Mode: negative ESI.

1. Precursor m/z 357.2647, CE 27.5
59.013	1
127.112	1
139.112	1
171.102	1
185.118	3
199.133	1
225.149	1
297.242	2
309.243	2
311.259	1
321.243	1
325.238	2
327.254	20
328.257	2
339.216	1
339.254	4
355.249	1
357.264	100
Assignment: Composition C20H37O5-; not identified further. Likely class: Fatty Acyls.
Peaks: 357.264: C20H37O5- precursor; 327.254: C19H35O4- (loss of CH2O); 325.238: C19H33O4- (loss of CH4O)

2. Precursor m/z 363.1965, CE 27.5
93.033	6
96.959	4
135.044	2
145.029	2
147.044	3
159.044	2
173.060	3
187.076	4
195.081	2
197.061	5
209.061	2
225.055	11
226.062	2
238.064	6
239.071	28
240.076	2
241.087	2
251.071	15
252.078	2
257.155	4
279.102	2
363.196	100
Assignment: Ion C24H27O3-, likely [M-H]- of C24H28O3; structure open.
Chance of each structure for C24H28O3 [M-H]-: 0.20 CC(C)=CCCC(C)=CCc1cc(C=Cc2cc(O)cc(O)c2)ccc1O; 0.13 CC(C)=CCCC(C)=CCc1c(O)cc(C=Cc2ccc(O)cc2)cc1O; 0.06 CC(C)=CCCC(C)=CCc1c(O)cc(O)cc1C=Cc1ccc(O)cc1; 0.61 not listed
Peaks: 363.196: C24H27O3- precursor; 279.102: C18H15O3- (loss of C6H12); 257.155: C17H21O2-; 251.071: C16H11O3-; 241.087: C15H13O3-; 239.071: C15H11O3-; 238.064: C15H10O3-•; 209.061: C14H9O2-; 197.061: C13H9O2-; 173.060: C11H9O2-

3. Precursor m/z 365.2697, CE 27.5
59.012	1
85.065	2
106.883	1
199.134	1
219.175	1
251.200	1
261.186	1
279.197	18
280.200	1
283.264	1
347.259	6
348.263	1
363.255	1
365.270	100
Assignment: Composition C22H37O4-; not identified further.
Peaks: 365.270: C22H37O4- precursor; 347.259: C22H35O3- (loss of H2O); 283.264: C18H35O2- (loss of C4H2O2); 279.197: C17H27O3- (loss of C5H10O); 261.186: C17H25O2-; 219.175: C15H23O-; 199.134: C11H19O3-

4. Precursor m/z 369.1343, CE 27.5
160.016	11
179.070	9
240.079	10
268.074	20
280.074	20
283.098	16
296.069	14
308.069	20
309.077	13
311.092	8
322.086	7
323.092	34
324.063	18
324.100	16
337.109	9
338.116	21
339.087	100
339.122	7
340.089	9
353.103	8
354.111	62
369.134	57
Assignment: Ion C21H21O6-, likely [M-H]- of C21H22O6; structure open.
Peaks: 369.134: C21H21O6- precursor; 354.111: C20H18O6-•; 353.103: C20H17O6- (loss of CH4); 339.087: C19H15O6- (loss of C2H6); 338.116: C20H18O5-•; 337.109: C20H17O5- (loss of CH4O); 324.100: C19H16O5-•; 323.092: C19H15O5- (loss of C2H6O); 311.092: C18H15O5- (loss of C3H6O); 309.077: C18H13O5- (loss of C3H8O); 308.069: C18H12O5-•; 283.098: C17H15O4- (loss of C4H6O2); 280.074: C17H12O4-•; 268.074: C16H12O4-•; 240.079: C15H12O3-•

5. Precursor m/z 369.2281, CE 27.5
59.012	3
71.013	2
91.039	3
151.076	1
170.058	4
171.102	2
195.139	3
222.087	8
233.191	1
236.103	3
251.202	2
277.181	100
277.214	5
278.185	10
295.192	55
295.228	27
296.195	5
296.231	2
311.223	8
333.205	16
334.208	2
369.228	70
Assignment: Composition C20H33O6-; not identified further.
Peaks: 369.228: C20H33O6- precursor; 311.223: C18H31O4- (loss of C2H2O2); 295.228: C18H31O3- (loss of C2H2O3); 295.192: C17H27O4- (loss of C3H6O2); 277.181: C17H25O3- (loss of C3H8O3)

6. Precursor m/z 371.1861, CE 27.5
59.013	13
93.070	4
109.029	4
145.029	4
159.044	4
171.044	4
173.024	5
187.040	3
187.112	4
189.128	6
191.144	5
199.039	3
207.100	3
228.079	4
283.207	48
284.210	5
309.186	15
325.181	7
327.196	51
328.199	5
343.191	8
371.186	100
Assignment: Composition C22H27O5-; not identified further.
Peaks: 371.186: C22H27O5- precursor; 327.196: C21H27O3- (loss of CO2); 325.181: C21H25O3- (loss of CH2O2); 309.186: C21H25O2- (loss of CH2O3); 283.207: C20H27O- (loss of C2O4); 191.144: C13H19O-; 187.040: C11H7O3-

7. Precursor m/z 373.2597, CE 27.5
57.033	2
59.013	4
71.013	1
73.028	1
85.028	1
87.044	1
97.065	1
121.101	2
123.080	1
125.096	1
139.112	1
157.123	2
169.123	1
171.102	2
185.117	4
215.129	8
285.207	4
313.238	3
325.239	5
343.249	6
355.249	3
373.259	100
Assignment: Composition C20H37O6-; not identified further.
Peaks: 373.259: C20H37O6- precursor; 355.249: C20H35O5- (loss of H2O); 343.249: C19H35O5- (loss of CH2O); 325.239: C19H33O4- (loss of CH4O2); 313.238: C18H33O4- (loss of C2H4O2); 285.207: C16H29O4- (loss of C4H8O2); 215.129: C11H19O4-; 169.123: C10H17O2-; 157.123: C9H17O2-; 139.112: C9H15O-

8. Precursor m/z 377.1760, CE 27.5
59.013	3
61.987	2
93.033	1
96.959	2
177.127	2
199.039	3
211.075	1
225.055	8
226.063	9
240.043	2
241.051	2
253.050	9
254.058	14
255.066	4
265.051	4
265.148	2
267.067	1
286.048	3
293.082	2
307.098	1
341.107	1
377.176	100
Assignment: Composition C24H25O4-; not identified further. Likely class: 2-arylbenzofuran flavonoids.
Peaks: 377.176: C24H25O4- precursor; 307.098: C19H15O4- (loss of C5H10); 293.082: C18H13O4- (loss of C6H12); 267.067: C16H11O4-; 265.051: C16H9O4-; 254.058: C15H10O4-•; 253.050: C15H9O4-; 241.051: C14H9O4-; 240.043: C14H8O4-•; 225.055: C14H9O3-

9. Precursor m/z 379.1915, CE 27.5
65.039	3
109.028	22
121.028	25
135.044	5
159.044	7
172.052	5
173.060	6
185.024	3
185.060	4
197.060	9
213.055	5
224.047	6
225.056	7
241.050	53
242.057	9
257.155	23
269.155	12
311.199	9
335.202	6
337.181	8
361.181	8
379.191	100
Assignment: Composition C24H27O4-; not identified further.
Peaks: 379.191: C24H27O4- precursor; 361.181: C24H25O3- (loss of H2O); 337.181: C22H25O3- (loss of C2H2O); 335.202: C23H27O2- (loss of CO2); 269.155: C18H21O2-; 257.155: C17H21O2-; 241.050: C14H9O4-; 225.056: C14H9O3-; 224.047: C14H8O3-•

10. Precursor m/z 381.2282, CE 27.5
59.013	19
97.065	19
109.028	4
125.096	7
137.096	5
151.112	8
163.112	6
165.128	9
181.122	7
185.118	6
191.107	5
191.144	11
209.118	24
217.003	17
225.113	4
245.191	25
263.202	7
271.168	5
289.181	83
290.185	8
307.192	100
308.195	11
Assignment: Composition C21H33O6-; not identified further. Likely class: Fatty Acyls.
Peaks: 307.192: C18H27O4- (loss of C3H6O2); 289.181: C18H25O3- (loss of C3H8O3); 263.202: C17H27O2-; 245.191: C17H25O-; 225.113: C12H17O4-; 209.118: C12H17O3-; 191.144: C13H19O-; 185.118: C10H17O3-; 165.128: C11H17O-

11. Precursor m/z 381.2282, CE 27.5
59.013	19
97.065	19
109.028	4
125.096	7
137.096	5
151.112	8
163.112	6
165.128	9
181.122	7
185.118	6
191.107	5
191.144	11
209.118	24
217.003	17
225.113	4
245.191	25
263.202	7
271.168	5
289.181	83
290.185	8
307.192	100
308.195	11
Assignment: Composition C21H33O6-; not identified further. Likely class: Fatty Acyls.
Peaks: 307.192: C18H27O4- (loss of C3H6O2); 289.181: C18H25O3- (loss of C3H8O3); 263.202: C17H27O2-; 245.191: C17H25O-; 225.113: C12H17O4-; 209.118: C12H17O3-; 191.144: C13H19O-; 185.118: C10H17O3-; 165.128: C11H17O-

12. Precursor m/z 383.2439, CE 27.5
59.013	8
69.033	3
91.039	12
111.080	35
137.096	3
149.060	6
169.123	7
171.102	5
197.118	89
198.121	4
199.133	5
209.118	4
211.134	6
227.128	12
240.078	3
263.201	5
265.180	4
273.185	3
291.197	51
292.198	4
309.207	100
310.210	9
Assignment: Composition C21H35O6-; not identified further.
Peaks: 309.207: C18H29O4- (loss of C3H6O2); 291.197: C18H27O3- (loss of C3H8O3); 263.201: C17H27O2-; 227.128: C12H19O4-; 211.134: C12H19O3-

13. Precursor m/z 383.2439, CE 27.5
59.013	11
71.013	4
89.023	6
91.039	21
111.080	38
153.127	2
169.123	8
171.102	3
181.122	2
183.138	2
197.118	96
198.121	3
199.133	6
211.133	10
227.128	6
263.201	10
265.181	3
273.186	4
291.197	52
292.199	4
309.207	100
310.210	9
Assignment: Composition C21H35O6-; not identified further.
Peaks: 309.207: C18H29O4- (loss of C3H6O2); 291.197: C18H27O3- (loss of C3H8O3); 197.118: C11H17O3-; 169.123: C10H17O2-

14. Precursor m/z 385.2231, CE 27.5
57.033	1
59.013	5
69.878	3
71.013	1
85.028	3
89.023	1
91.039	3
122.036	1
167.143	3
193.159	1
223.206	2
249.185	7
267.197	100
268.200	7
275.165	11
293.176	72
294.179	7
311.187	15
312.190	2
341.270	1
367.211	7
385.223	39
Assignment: Composition C20H33O7-; not identified further.
Peaks: 385.223: C20H33O7- precursor; 311.187: C17H27O5- (loss of C3H6O2); 293.176: C17H25O4- (loss of C3H8O3); 275.165: C17H23O3-; 267.197: C16H27O3-

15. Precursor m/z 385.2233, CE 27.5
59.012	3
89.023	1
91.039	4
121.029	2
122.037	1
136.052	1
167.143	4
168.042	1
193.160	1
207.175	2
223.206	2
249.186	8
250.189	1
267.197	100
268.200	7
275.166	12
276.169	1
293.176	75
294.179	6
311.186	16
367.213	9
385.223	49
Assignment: Composition C20H33O7-; not identified further.
Peaks: 385.223: C20H33O7- precursor; 367.213: C20H31O6- (loss of H2O); 311.186: C17H27O5- (loss of C3H6O2); 293.176: C17H25O4- (loss of C3H8O3); 275.166: C17H23O3-; 267.197: C16H27O3-; 249.186: C16H25O2-

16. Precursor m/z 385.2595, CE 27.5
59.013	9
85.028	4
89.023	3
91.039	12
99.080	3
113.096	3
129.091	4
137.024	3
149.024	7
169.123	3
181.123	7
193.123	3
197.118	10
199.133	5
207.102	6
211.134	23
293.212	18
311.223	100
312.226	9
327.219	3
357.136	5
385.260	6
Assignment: Composition C21H37O6-; not identified further.
Peaks: 385.260: C21H37O6- precursor; 311.223: C18H31O4- (loss of C3H6O2); 293.212: C18H29O3- (loss of C3H8O3); 211.134: C12H19O3-; 207.102: C12H15O3-; 197.118: C11H17O3-; 181.123: C11H17O2-

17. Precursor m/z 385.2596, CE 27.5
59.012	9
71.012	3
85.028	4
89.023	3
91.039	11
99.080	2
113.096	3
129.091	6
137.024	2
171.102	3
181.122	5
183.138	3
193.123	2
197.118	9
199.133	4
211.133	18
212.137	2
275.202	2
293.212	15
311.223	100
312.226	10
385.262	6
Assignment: Composition C21H37O6-; not identified further.
Peaks: 385.262: C21H37O6- precursor; 311.223: C18H31O4- (loss of C3H6O2); 293.212: C18H29O3- (loss of C3H8O3)

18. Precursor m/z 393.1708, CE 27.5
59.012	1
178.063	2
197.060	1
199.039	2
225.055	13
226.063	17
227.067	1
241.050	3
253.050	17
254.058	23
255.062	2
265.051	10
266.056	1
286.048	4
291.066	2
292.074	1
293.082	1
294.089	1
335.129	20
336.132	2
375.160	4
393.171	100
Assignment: Ion C24H25O5-, likely [M-H]- of C24H26O5; structure open.
Peaks: 393.171: C24H25O5- precursor; 375.160: C24H23O4- (loss of H2O); 335.129: C21H19O4- (loss of C3H6O); 293.082: C18H13O4-; 291.066: C18H11O4-; 265.051: C16H9O4-; 254.058: C15H10O4-•; 253.050: C15H9O4-; 241.050: C14H9O4-; 225.055: C14H9O3-; 197.060: C13H9O2-

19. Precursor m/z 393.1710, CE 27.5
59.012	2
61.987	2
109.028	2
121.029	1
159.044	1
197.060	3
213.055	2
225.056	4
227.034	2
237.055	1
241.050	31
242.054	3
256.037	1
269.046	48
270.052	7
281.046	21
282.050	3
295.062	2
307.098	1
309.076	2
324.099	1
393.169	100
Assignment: Ion C24H25O5-, likely [M-H]- of C24H26O5; structure open.
Chance of each structure for C24H26O5 [M-H]-: 0.14 CC(C)=CCCC(C)=CCc1c(O)cc(O)c2c(=O)c3ccc(O)c(C)c3oc12; 0.08 CC(C)=CCOc1c(C)cc2oc3c(CC=C(C)C)ccc(O)c3c(=O)c2c1O; 0.03 CC(C)=CCCC(C)=CCc1c(O)cc(-c2cc3ccc(O)c(O)c3o2)cc1O (in silico); 0.75 not listed
Peaks: 393.169: C24H25O5- precursor; 281.046: C16H9O5-; 269.046: C15H9O5-; 241.050: C14H9O4-; 225.056: C14H9O3-; 197.060: C13H9O2-

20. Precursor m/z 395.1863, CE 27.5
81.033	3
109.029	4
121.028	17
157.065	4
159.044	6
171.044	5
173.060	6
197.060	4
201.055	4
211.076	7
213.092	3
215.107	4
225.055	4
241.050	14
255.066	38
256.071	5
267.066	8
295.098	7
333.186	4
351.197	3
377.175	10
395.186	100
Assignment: Ion C24H27O5-, likely [M-H]- of C24H28O5; structure open.
Peaks: 395.186: C24H27O5- precursor; 377.175: C24H25O4- (loss of H2O); 351.197: C23H27O3- (loss of CO2); 333.186: C23H25O2- (loss of CH2O3); 295.098: C18H15O4-; 267.066: C16H11O4-; 255.066: C15H11O4-; 241.050: C14H9O4-; 225.055: C14H9O3-; 211.076: C14H11O2-

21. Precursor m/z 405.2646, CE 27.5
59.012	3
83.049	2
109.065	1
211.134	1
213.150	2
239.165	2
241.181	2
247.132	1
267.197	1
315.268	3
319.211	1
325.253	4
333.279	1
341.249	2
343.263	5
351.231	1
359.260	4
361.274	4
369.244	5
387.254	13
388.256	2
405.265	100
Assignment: Composition C24H37O5-; not identified further.
Peaks: 405.265: C24H37O5- precursor; 387.254: C24H35O4- (loss of H2O); 369.244: C24H33O3- (loss of 2 H2O); 361.274: C23H37O3- (loss of CO2); 359.260: C23H35O3- (loss of CH2O2); 341.249: C23H33O2- (loss of CH2O2 + H2O); 325.253: C23H33O- (loss of CH4O4); 267.197: C16H27O3-; 241.181: C14H25O3-; 239.165: C14H23O3-; 213.150: C12H21O3-; 211.134: C12H19O3-

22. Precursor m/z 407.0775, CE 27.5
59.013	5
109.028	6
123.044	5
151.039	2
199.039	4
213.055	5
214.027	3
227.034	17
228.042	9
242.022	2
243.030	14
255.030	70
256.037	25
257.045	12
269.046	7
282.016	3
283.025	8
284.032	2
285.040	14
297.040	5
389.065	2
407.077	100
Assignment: Ion C22H15O8-, likely [M-H]- of C22H16O8; structure open.
Peaks: 407.077: C22H15O8- precursor; 297.040: C16H9O6-; 285.040: C15H9O6-; 269.046: C15H9O5-; 243.030: C13H7O5-

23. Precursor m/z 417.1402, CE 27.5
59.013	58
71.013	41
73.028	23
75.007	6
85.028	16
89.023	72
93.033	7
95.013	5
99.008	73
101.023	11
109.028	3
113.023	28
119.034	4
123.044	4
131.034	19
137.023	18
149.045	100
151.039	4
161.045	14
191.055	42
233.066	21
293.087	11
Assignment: Formula C20H23FN4O3S ([M-H]-), rings plus double bonds: 11. No structure assigned.
Peaks: 293.087: C16H13N4S-; 233.066: C10H14FO3S-; 191.055: C8H12FO2S-; 161.045: C7H10FOS-; 149.045: C6H10FOS-; 137.023: C5H3N3O2-•; 131.034: C6H8FS-; 119.034: C5H8FS-; 113.023: C3H3N3O2-•

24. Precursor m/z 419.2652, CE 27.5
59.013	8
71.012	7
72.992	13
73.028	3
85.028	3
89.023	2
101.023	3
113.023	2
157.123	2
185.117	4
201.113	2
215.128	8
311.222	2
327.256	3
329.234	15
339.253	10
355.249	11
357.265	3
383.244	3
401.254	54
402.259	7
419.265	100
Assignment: Ion C21H39O8-, likely [M-H]- of C21H40O8; structure open.
Peaks: 419.265: C21H39O8- precursor; 401.254: C21H37O7- (loss of H2O); 383.244: C21H35O6- (loss of 2 H2O); 357.265: C20H37O5- (loss of CH2O3); 355.249: C20H35O5- (loss of CH2O2 + H2O); 329.234: C18H33O5- (loss of C3H6O3); 327.256: C19H35O4- (loss of C2H4O4)

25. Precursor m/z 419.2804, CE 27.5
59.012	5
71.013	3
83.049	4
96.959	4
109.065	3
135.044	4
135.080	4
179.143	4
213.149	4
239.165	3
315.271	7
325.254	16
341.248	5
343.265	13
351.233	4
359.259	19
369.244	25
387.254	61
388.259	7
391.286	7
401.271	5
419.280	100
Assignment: Composition C25H39O5-; not identified further.
Peaks: 419.280: C25H39O5- precursor; 401.271: C25H37O4- (loss of H2O); 391.286: C24H39O4- (loss of CO); 387.254: C24H35O4- (loss of CH4O); 369.244: C24H33O3- (loss of CH6O2); 359.259: C23H35O3- (loss of C2H4O2); 351.233: C24H31O2- (loss of CH8O3); 343.265: C23H35O2- (loss of C2H4O3); 325.254: C23H33O- (loss of C2H6O4); 315.271: C22H35O-; 239.165: C14H23O3-; 213.149: C12H21O3-

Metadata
Study organism: Artocarpus heterophyllus
MS platform: Q Exactive
Data set: Reference metabolome of Artocarpus heterophyllus, several tissues, redundant spectra removed
